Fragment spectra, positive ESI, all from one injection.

add_spectrum(title="F1", precursor_mz=117.1024, charge_state="1+", peakList=[(58.066, 76.6, "C3H8N+"), (59.073, 100.0), (70.066, 41.7, "C4H8N+"), (72.045, 37.1, "C3H6NO+"), (72.081, 23.8, "C4H10N+"), (74.097, 76.6, "C4H12N+"), (76.934, 44.5), (98.976, 20.3), (100.077, 44.2, "C5H10NO+"), (117.102, 26.4, "precursor")])
Result: The ion is C5H13N2O+.

add_spectrum(title="F2", precursor_mz=104.1073, charge_state="1+", peakList=[(58.066, 5.1, "C3H8N+"), (60.081, 17.7, "C3H10N+"), (60.958, 1.1), (72.010, 0.6), (81.015, 0.7), (86.060, 0.6), (87.045, 1.6), (104.107, 100.0, "precursor")])
Result: The ion is C5H14NO+.

add_spectrum(title="F3", precursor_mz=117.1025, charge_state="1+", peakList=[(58.066, 74.4, "C3H8N+"), (59.074, 100.0), (67.935, 16.7), (70.066, 40.9, "C4H8N+"), (72.045, 32.7, "C3H6NO+"), (72.081, 24.5, "C4H10N+"), (74.097, 71.9, "C4H12N+"), (76.934, 47.9), (100.077, 47.8, "C5H10NO+"), (117.102, 24.5, "precursor")])
Result: The ion is C5H13N2O+.

add_spectrum(title="F4", precursor_mz=145.0495, charge_state="1+", peakList=[(71.050, 27.8, "C4H7O+"), (99.044, 100.0, "C5H7O2+"), (103.956, 9.1), (121.008, 52.1), (121.967, 36.1), (122.019, 11.2), (127.039, 23.0, "C6H7O3+"), (139.018, 28.5), (141.013, 10.8), (145.049, 14.9, "precursor")])
Result: The ion is C6H9O4+.

add_spectrum(title="F5", precursor_mz=104.1073, charge_state="1+", peakList=[(58.066, 4.9, "C3H8N+"), (60.081, 17.5, "C3H10N+"), (60.958, 1.4), (72.010, 0.7), (81.015, 0.9), (86.060, 0.8), (87.045, 1.5), (104.108, 100.0, "precursor")])
Result: The ion is C5H14NO+.

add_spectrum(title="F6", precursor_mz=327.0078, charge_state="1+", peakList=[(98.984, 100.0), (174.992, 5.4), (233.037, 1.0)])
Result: The ion is C9H19Cl3O4P+.
Chance of each structure for C9H18Cl3O4P [M+H]+: 43% Tris(2-chloropropyl) phosphate, CC(Cl)COP(=O)(OCC(C)Cl)OCC(C)Cl; 19% Tris(1-chloro-2-propyl)phosphate, CC(CCl)OP(=O)(OC(C)CCl)OC(C)CCl; 6% Tris(3-chloropropyl) phosphate, O=P(OCCCCl)(OCCCCl)OCCCCl; 4% bis(1-chloropropan-2-yl) 2-chloropropyl phosphate, CC(Cl)COP(=O)(OC(C)CCl)OC(C)CCl; 28% not listed

add_spectrum(title="F7", precursor_mz=123.0556, charge_state="1+", peakList=[(56.966, 1.3), (70.013, 4.3), (79.019, 5.2, "C5H3O+"), (80.050, 10.6, "C5H6N+"), (81.071, 1.3), (82.014, 1.2), (96.045, 3.3, "C5H6NO+"), (100.025, 1.7), (106.029, 1.1, "C6H4NO+"), (123.055, 100.0, "precursor")])
Result: C6H6N2O, seen as [M+H]+; assigned to Nicotinamide, NC(=O)c1cccnc1. Likely class: Pyridines and derivatives.
Chance of each structure for C6H6N2O [M+H]+: 93% Nicotinamide, NC(=O)c1cccnc1; 7% not listed

add_spectrum(title="F8", precursor_mz=84.0813, charge_state="1+", peakList=[(53.003, 2.8), (55.055, 19.0, "C4H7+"), (56.050, 100.0, "C3H6N+"), (57.034, 5.8), (57.053, 3.8), (63.023, 2.3), (67.055, 5.4, "C5H7+"), (68.025, 9.9), (71.074, 2.2), (84.082, 66.0, "precursor")])
Result: The ion is C5H10N+.
Chance of each structure for C5H9N [M+H]+: 31% Pentanenitrile, CCCCC#N; 4% 2-methyl-3-methylideneazetidine, C=C1CNC1C; 65% not listed

add_spectrum(title="F9", precursor_mz=104.1073, charge_state="1+", peakList=[(58.066, 5.7, "C3H8N+"), (60.081, 19.5, "C3H10N+"), (60.958, 1.3), (72.010, 1.0), (81.015, 1.1), (86.060, 0.7), (87.045, 1.5), (104.108, 100.0, "precursor")])
Result: The ion is C5H14NO+.

add_spectrum(title="F10", precursor_mz=117.1024, charge_state="1+", peakList=[(58.066, 73.0, "C3H8N+"), (59.073, 100.0), (67.935, 18.6), (70.066, 43.8, "C4H8N+"), (72.045, 39.2, "C3H6NO+"), (72.081, 29.4, "C4H10N+"), (74.097, 73.0, "C4H12N+"), (76.934, 54.9), (100.076, 47.6, "C5H10NO+"), (117.102, 25.8, "precursor")])
Result: The ion is C5H13N2O+.

add_spectrum(title="F11", precursor_mz=123.0555, charge_state="1+", peakList=[(56.966, 2.0), (70.013, 5.2), (79.018, 6.7, "C5H3O+"), (80.050, 10.7, "C5H6N+"), (81.071, 1.7), (82.014, 1.2), (96.045, 3.4, "C5H6NO+"), (100.025, 2.1), (106.029, 1.1, "C6H4NO+"), (123.055, 100.0, "precursor")])
Result: C6H6N2O, seen as [M+H]+; assigned to Nicotinamide, NC(=O)c1cccnc1.
Chance of each structure for C6H6N2O [M+H]+: 93% Nicotinamide, NC(=O)c1cccnc1; 7% not listed

add_spectrum(title="F12", precursor_mz=123.0554, charge_state="1+", peakList=[(70.013, 1.9), (78.034, 0.7, "C5H4N+"), (79.018, 2.5, "C5H3O+"), (80.050, 10.4, "C5H6N+"), (81.071, 1.2), (82.014, 0.8), (96.045, 3.0, "C5H6NO+"), (100.025, 1.4), (106.029, 1.2, "C6H4NO+"), (123.055, 100.0, "precursor")])
Result: C6H6N2O, seen as [M+H]+; assigned to Nicotinamide, NC(=O)c1cccnc1.
Chance of each structure for C6H6N2O [M+H]+: 92% Nicotinamide, NC(=O)c1cccnc1; 8% not listed

add_spectrum(title="F13", precursor_mz=123.0555, charge_state="1+", peakList=[(56.966, 0.9), (70.013, 1.9), (79.019, 3.0, "C5H3O+"), (80.050, 11.4, "C5H6N+"), (81.070, 1.4), (82.014, 1.0), (96.045, 3.1, "C5H6NO+"), (100.025, 1.7), (106.029, 1.0, "C6H4NO+"), (123.055, 100.0, "precursor")])
Result: C6H6N2O, seen as [M+H]+; assigned to Nicotinamide, NC(=O)c1cccnc1. Likely class: Pyridines and derivatives.
Chance of each structure for C6H6N2O [M+H]+: 91% Nicotinamide, NC(=O)c1cccnc1; 9% not listed

add_spectrum(title="F14", precursor_mz=123.0556, charge_state="1+", peakList=[(56.966, 3.3), (61.008, 1.9), (70.013, 9.0), (79.018, 9.9, "C5H3O+"), (80.050, 11.5, "C5H6N+"), (81.071, 1.2), (82.014, 2.0), (96.045, 3.3, "C5H6NO+"), (100.025, 2.2), (123.055, 100.0, "precursor")])
Result: C6H6N2O, seen as [M+H]+; assigned to Nicotinamide, NC(=O)c1cccnc1.
Chance of each structure for C6H6N2O [M+H]+: 94% Nicotinamide, NC(=O)c1cccnc1; 6% not listed

add_spectrum(title="F15", precursor_mz=123.0554, charge_state="1+", peakList=[(56.966, 2.7), (70.013, 6.5), (79.018, 8.6, "C5H3O+"), (80.050, 11.6, "C5H6N+"), (81.070, 1.4), (82.014, 1.2), (96.045, 3.5, "C5H6NO+"), (100.025, 2.0), (106.029, 1.1, "C6H4NO+"), (123.055, 100.0, "precursor")])
Result: C6H6N2O, seen as [M+H]+; assigned to Nicotinamide, NC(=O)c1cccnc1.
Chance of each structure for C6H6N2O [M+H]+: 94% Nicotinamide, NC(=O)c1cccnc1; 6% not listed

add_spectrum(title="F16", precursor_mz=104.1073, charge_state="1+", peakList=[(58.066, 5.2, "C3H8N+ dimethyliminium"), (59.050, 0.8, "C3H7O+"), (60.081, 17.2, "C3H10N+ protonated trimethylamine"), (60.958, 0.5), (62.930, 0.5), (79.055, 0.6), (86.060, 0.9), (87.045, 1.2), (95.050, 1.1), (104.107, 100.0, "precursor")])
Result: C5H14NO, seen as [M]+; assigned to Choline, C[N+](C)(C)CCO.
Chance of each structure for C5H14NO [M]+: 91% Choline, C[N+](C)(C)CCO; 9% not listed

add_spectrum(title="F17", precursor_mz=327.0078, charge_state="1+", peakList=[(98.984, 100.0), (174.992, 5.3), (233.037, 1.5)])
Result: The ion is C9H19Cl3O4P+. Likely class: Organic phosphoric acids and derivatives.
Chance of each structure for C9H18Cl3O4P [M+H]+: 43% Tris(2-chloropropyl) phosphate, CC(Cl)COP(=O)(OCC(C)Cl)OCC(C)Cl; 19% Tris(1-chloro-2-propyl)phosphate, CC(CCl)OP(=O)(OC(C)CCl)OC(C)CCl; 5% Tris(3-chloropropyl) phosphate, O=P(OCCCCl)(OCCCCl)OCCCCl; 4% bis(1-chloropropan-2-yl) 2-chloropropyl phosphate, CC(Cl)COP(=O)(OC(C)CCl)OC(C)CCl; 3% 1-chloropropan-2-yl bis(3-chloropropyl) phosphate, CC(CCl)OP(=O)(OCCCCl)OCCCCl; 26% not listed

add_spectrum(title="F18", precursor_mz=145.0495, charge_state="1+", peakList=[(71.050, 28.6, "C4H7O+"), (99.044, 100.0, "C5H7O2+"), (103.956, 8.0), (121.008, 47.3), (121.966, 39.7), (122.020, 14.0), (127.039, 24.4, "C6H7O3+"), (139.018, 27.0), (141.013, 12.4), (145.051, 14.2, "precursor")])
Result: The ion is C6H9O4+.

add_spectrum(title="F19", precursor_mz=117.1024, charge_state="1+", peakList=[(58.066, 69.9, "C3H8N+"), (59.074, 100.0), (67.935, 24.4), (70.066, 49.0, "C4H8N+"), (72.045, 39.5, "C3H6NO+"), (72.081, 25.8, "C4H10N+"), (74.097, 80.8, "C4H12N+"), (76.934, 59.0), (100.076, 47.4, "C5H10NO+"), (117.102, 29.4, "precursor")])
Result: The ion is C5H13N2O+.

add_spectrum(title="F20", precursor_mz=145.0495, charge_state="1+", peakList=[(71.050, 26.4, "C4H7O+"), (81.034, 9.4, "C5H5O+"), (99.045, 100.0, "C5H7O2+"), (103.956, 10.8), (121.008, 55.4), (121.967, 36.8), (127.039, 23.0, "C6H7O3+"), (139.018, 25.7), (141.014, 10.6), (145.049, 14.4, "precursor")])
Result: The ion is C6H9O4+.

add_spectrum(title="F21", precursor_mz=104.1073, charge_state="1+", peakList=[(58.066, 5.0, "C3H8N+ dimethyliminium"), (59.050, 0.9, "C3H7O+"), (60.081, 17.5, "C3H10N+ protonated trimethylamine"), (60.958, 0.6), (62.930, 0.6), (79.055, 0.6), (86.060, 0.9), (87.045, 1.3), (95.050, 1.0), (104.108, 100.0, "precursor")])
Result: C5H14NO, seen as [M]+; assigned to Choline, C[N+](C)(C)CCO.
Chance of each structure for C5H14NO [M]+: 91% Choline, C[N+](C)(C)CCO; 9% not listed

add_spectrum(title="F22", precursor_mz=104.1073, charge_state="1+", peakList=[(58.066, 5.3, "C3H8N+ dimethyliminium"), (60.081, 18.4, "C3H10N+ protonated trimethylamine"), (60.958, 0.9), (79.055, 0.6), (86.060, 0.7), (87.045, 1.4), (95.050, 0.8), (104.108, 100.0, "precursor")])
Result: C5H14NO, seen as [M]+; assigned to Choline, C[N+](C)(C)CCO. Likely class: Organonitrogen compounds.
Chance of each structure for C5H14NO [M]+: 91% Choline, C[N+](C)(C)CCO; 9% not listed

add_spectrum(title="F23", precursor_mz=104.1073, charge_state="1+", peakList=[(58.066, 5.5, "C3H8N+"), (60.082, 17.7, "C3H10N+"), (60.958, 1.5), (72.010, 1.1), (81.015, 1.1), (86.060, 0.9), (87.045, 1.8), (104.108, 100.0, "precursor")])
Result: The ion is C5H14NO+. Likely class: Organonitrogen compounds.

add_spectrum(title="F24", precursor_mz=123.0555, charge_state="1+", peakList=[(56.966, 1.1), (70.013, 3.2), (79.018, 3.6, "C5H3O+"), (80.050, 10.6, "C5H6N+"), (81.071, 1.5), (82.014, 1.1), (96.045, 3.4, "C5H6NO+"), (100.025, 1.8), (106.029, 1.3, "C6H4NO+"), (123.055, 100.0, "precursor")])
Result: C6H6N2O, seen as [M+H]+; assigned to Nicotinamide, NC(=O)c1cccnc1. Likely class: Pyridines and derivatives.
Chance of each structure for C6H6N2O [M+H]+: 92% Nicotinamide, NC(=O)c1cccnc1; 8% not listed

add_spectrum(title="F25", precursor_mz=104.1074, charge_state="1+", peakList=[(58.066, 5.3, "C3H8N+ dimethyliminium"), (59.050, 1.0, "C3H7O+"), (60.081, 18.6, "C3H10N+ protonated trimethylamine"), (62.930, 0.7), (77.039, 0.6), (79.055, 0.7), (86.060, 0.8), (87.045, 1.2), (95.050, 1.3), (104.107, 100.0, "precursor")])
Result: C5H14NO, seen as [M]+; assigned to Choline, C[N+](C)(C)CCO. Likely class: Organonitrogen compounds.
Chance of each structure for C5H14NO [M]+: 91% Choline, C[N+](C)(C)CCO; 9% not listed

add_spectrum(title="F26", precursor_mz=127.0391, charge_state="1+", peakList=[(53.039, 0.6, "C4H5+"), (55.018, 0.8, "C3H3O+"), (67.935, 1.1), (71.050, 0.8, "C4H7O+"), (81.034, 0.7, "C5H5O+"), (81.070, 0.8), (82.065, 0.8), (85.946, 1.0), (109.028, 1.6, "C6H5O2+"), (127.039, 100.0, "precursor")])
Result: The ion is C6H7O3+.

add_spectrum(title="F27", precursor_mz=123.0554, charge_state="1+", peakList=[(79.018, 1.0, "C5H3O+"), (79.055, 0.7), (80.050, 9.6, "C5H6N+"), (81.070, 1.7), (95.050, 0.8), (95.086, 0.9), (96.045, 3.2, "C5H6NO+"), (100.025, 1.0), (106.029, 0.9, "C6H4NO+"), (123.055, 100.0, "precursor")])
Result: C6H6N2O, seen as [M+H]+; assigned to Nicotinamide, NC(=O)c1cccnc1.
Chance of each structure for C6H6N2O [M+H]+: 95% Nicotinamide, NC(=O)c1cccnc1; 5% not listed

add_spectrum(title="F28", precursor_mz=127.0391, charge_state="1+", peakList=[(55.018, 0.9, "C3H3O+"), (67.935, 1.0), (71.050, 0.9, "C4H7O+"), (81.035, 0.8, "C5H5O+"), (81.070, 1.1), (82.065, 0.7), (85.946, 1.1), (99.044, 0.8, "C5H7O2+"), (109.028, 1.9, "C6H5O2+"), (127.039, 100.0, "precursor")])
Result: The ion is C6H7O3+.

add_spectrum(title="F29", precursor_mz=127.0391, charge_state="1+", peakList=[(53.039, 0.7, "C4H5+"), (55.018, 0.7, "C3H3O+"), (67.935, 0.9), (71.050, 1.2, "C4H7O+"), (81.035, 0.7, "C5H5O+"), (81.070, 1.4), (82.065, 0.7), (85.946, 0.9), (109.028, 1.4, "C6H5O2+"), (127.039, 100.0, "precursor")])
Result: The ion is C6H7O3+.

add_spectrum(title="F30", precursor_mz=104.1073, charge_state="1+", peakList=[(58.066, 5.7, "C3H8N+ dimethyliminium"), (59.050, 0.9, "C3H7O+"), (60.081, 18.0, "C3H10N+ protonated trimethylamine"), (60.958, 0.6), (79.055, 0.6), (86.061, 0.8), (87.045, 1.4), (95.050, 1.3), (104.107, 100.0, "precursor")])
Result: C5H14NO, seen as [M]+; assigned to Choline, C[N+](C)(C)CCO. Likely class: Organonitrogen compounds.
Chance of each structure for C5H14NO [M]+: 91% Choline, C[N+](C)(C)CCO; 9% not listed

add_spectrum(title="F31", precursor_mz=127.0390, charge_state="1+", peakList=[(55.018, 0.8, "C3H3O+"), (67.935, 1.0), (71.050, 0.9, "C4H7O+"), (81.034, 0.7, "C5H5O+"), (81.070, 1.2), (82.065, 0.8), (85.946, 1.1), (99.044, 0.6, "C5H7O2+"), (109.028, 1.5, "C6H5O2+"), (127.039, 100.0, "precursor")])
Result: The ion is C6H7O3+.

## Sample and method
Species named by the depositors: Rattus norvegicus
Instrument: Thermo Q Exactive HF-X Orbitrap
Method: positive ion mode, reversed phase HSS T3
Sample metadata: chromatography: Reversed phase; ACQUITY UPLC HSS T3 (100 x 2.1mm,1.8um); material: Rat H9C2 cell line
Study: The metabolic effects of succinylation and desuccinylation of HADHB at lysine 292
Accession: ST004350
